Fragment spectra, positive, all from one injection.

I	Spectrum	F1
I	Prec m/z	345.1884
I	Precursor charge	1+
(345.1886 40) C13H25N6O5+ (precursor)
(328.1608 18) C13H22N5O5+
(327.1773 12) C13H23N6O4+
(302.1455 5) C11H20N5O5+
(257.1244 45) C10H17N4O4+
(244.1406 7) C9H18N5O3+
(239.1140 11) C10H15N4O3+
(226.1301 9) C9H16N5O2+
(215.1029 100) C9H15N2O4+
(209.1034 9) C9H13N4O2+
(198.1349 8) C8H16N5O+
(197.0922 49) C9H13N2O3+
(181.1091 5) C8H13N4O+
(169.0972 12) C8H13N2O2+
(156.0769 13) C6H10N3O2+
(139.0866 9) C7H11N2O+
(138.0663 14) C6H8N3O+
(114.0550 20) C5H8NO2+
(110.0713 20) C5H8N3+
(102.0550 6) C4H8NO2+
(85.0761 8) C4H9N2+
(70.0654 9) C4H8N+
Ion C13H25N6O5+; neutral C13H24N6O5, RDBE 5; structure open. Eluted at 22 s.

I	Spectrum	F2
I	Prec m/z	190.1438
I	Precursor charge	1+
(190.1438 100) C9H20NO3+ (precursor)
(185.0294 8)
(172.0969 11)
(149.0122 8)
(147.0503 4)
(145.0341 5)
(144.1384 29) C8H18NO+
(144.1020 31) C7H14NO2+
(131.0704 80) C6H11O3+
(124.0758 5) C7H10NO+
(112.0282 5)
(111.0805 5) C7H11O+
(105.9630 16)
(103.0390 81) C4H7O3+
(102.0914 6) C5H12NO+
(100.0757 5) C5H10NO+
(88.0394 6) C3H6NO2+
(85.0285 9) C4H5O2+
(84.0809 5) C5H10N+
(72.0811 4) C4H10N+
(70.0655 4) C4H8N+
(57.0340 6) C3H5O+
Composition C9H20NO3+; not identified further. Eluted at 25 s.
Structure candidates for C9H20NO3 [M]+, most likely first: [(2R)-4-ethoxy-2-hydroxy-4-oxobutyl]-trimethylazanium, CCOC(=O)CC(O)C[N+](C)(C)C (0.21); not listed (0.79)

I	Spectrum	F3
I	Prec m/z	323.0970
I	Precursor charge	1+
(305.0861 33) C12H17O9+
(287.0758 71) C12H15O8+
(261.0967 8) C11H17O7+
(231.0501 19) C9H11O7+
(213.0395 41) C9H9O6+
(203.0550 8) C8H11O6+
(187.0601 6) C8H11O5+
(185.0446 33) C8H9O5+
(169.0497 6) C8H9O4+
(157.0133 36) C6H5O5+
(143.0340 43) C6H7O4+
(141.0546 22) C7H9O3+
(139.0027 87)
(129.0182 24) C5H5O4+
(117.0546 8) C5H9O3+
(113.0233 15) C5H5O3+
(111.0077 21) C5H3O3+
(103.0390 7) C4H7O3+
(93.0547 7) C3H9O3+
(85.0286 8) C4H5O2+
(75.0443 55) C3H7O2+
(57.0340 100) C3H5O+
Composition C12H19O10+; not identified further. Eluted at 22 s.

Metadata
Organism or sample type: Homo sapiens
MS platform: Q Exactive
Study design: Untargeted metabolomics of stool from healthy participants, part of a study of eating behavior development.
Clinical group: healthy
Method: C18 RP-UHPLC, Q Exactive, positive mode
Extract: ethanol-water (9:1)
Material: stool
Data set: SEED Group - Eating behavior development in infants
Tags: Metabolomics
